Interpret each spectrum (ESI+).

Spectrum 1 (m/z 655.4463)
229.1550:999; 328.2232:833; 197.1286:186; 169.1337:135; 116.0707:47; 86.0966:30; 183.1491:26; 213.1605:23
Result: No confident match or formula. RT = 112 s

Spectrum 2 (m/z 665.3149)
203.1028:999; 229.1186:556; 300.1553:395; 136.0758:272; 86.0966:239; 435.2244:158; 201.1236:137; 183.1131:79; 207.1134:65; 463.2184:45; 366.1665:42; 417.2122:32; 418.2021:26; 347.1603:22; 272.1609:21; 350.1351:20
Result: Likely formula C30H44N6O11 ([M+H]+, ion C30H45N6O11+). Class: Polypeptides. RT = 113 s.
Peak assignments: 86.0966 = C5H12N+; 136.0758 = C8H10NO+; 183.1131 = C9H15N2O2+; 201.1236 = C9H17N2O3+; 203.1028 = C8H15N2O4+; 207.1134 = C11H15N2O2+; 229.1186 = C10H17N2O4+; 300.1553 = C13H22N3O5+; 366.1665 = C17H24N3O6+
Ranked candidates for C30H44N6O11 [M+H]+: CC(C)CC(N)C(=O)NC(CC(=O)O)C(=O)NC(C)C(=O)NC(Cc1ccc(O)cc1)C(=O)N1CCCC1C(=O)NC(CO)C(=O)O (in silico): 17%; not listed: 83%

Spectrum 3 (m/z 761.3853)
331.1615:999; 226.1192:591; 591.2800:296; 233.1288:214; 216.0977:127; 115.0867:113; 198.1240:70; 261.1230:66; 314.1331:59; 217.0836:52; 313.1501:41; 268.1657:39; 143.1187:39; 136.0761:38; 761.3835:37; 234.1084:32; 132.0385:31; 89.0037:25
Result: Likely formula C35H52N8O11 ([M+H]+, ion C35H53N8O11+). RT = 114 s.
Peak assignments: 115.0867 = C5H11N2O+; 198.1240 = C9H16N3O2+; 216.0977 = C8H14N3O4+; 217.0836 = C9H9N6O+; 226.1192 = C10H16N3O3+; 233.1288 = C13H17N2O2+; 261.1230 = C14H17N2O3+; 761.3835 = precursor

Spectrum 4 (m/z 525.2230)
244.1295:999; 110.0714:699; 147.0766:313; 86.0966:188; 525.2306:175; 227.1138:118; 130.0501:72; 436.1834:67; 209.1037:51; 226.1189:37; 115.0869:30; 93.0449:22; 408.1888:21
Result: The ion is C20H37N4O10S+. Another ion of the same compound would help confirm this. RT = 114 s.
Peak assignments: 86.0966 = C5H12N+; 110.0714 = C5H8N3+; 130.0501 = C5H8NO3+; 147.0766 = C5H11N2O3+; 209.1037 = C9H13N4O2+; 227.1138 = C9H15N4O3+; 244.1295 = C10H18N3O4+

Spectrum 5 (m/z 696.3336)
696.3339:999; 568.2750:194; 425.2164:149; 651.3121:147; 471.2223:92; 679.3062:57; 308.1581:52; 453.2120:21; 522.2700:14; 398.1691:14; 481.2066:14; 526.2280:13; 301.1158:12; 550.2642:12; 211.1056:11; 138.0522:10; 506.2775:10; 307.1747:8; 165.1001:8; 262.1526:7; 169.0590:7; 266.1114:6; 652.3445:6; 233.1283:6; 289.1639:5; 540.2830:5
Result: Likely formula C32H47N7O9 ([M+Na]+, ion C32H47N7NaO9+). RT = 115 s.
Peak assignments: 211.1056 = C8H16N2NaO3+; 301.1158 = C14H18N2NaO4+; 308.1581 = C13H23N3NaO4+; 471.2223 = C22H32N4NaO6+; 651.3121 = C31H44N6NaO8+; 679.3062 = C32H44N6NaO9+; 696.3339 = precursor
Ranked candidates for C32H47N7O9 [M+Na]+: CC(N)C(=O)NC(C(=O)N1CCCC1C(=O)NC(Cc1ccc(O)cc1)C(=O)N1CCCC1C(=O)NC(CCC(N)=O)C(=O)O)C(C)C: 43%; CC(=O)NCCCCC(N)C(=O)N1CCCC1C(=O)NC(Cc1ccc(O)cc1)C(=O)N1CCCC1C(=O)NC(CCC(N)=O)C(=O)O (in silico): 5%; not listed: 52%

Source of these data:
Listed for the study as a whole: Pseudomonas, Bacillus
Mass spectrometer: Q Exactive
Genotype: wild type
Medium: LB agar
Time: 24 h
Project: Pseud Bac timecourse 2
Repository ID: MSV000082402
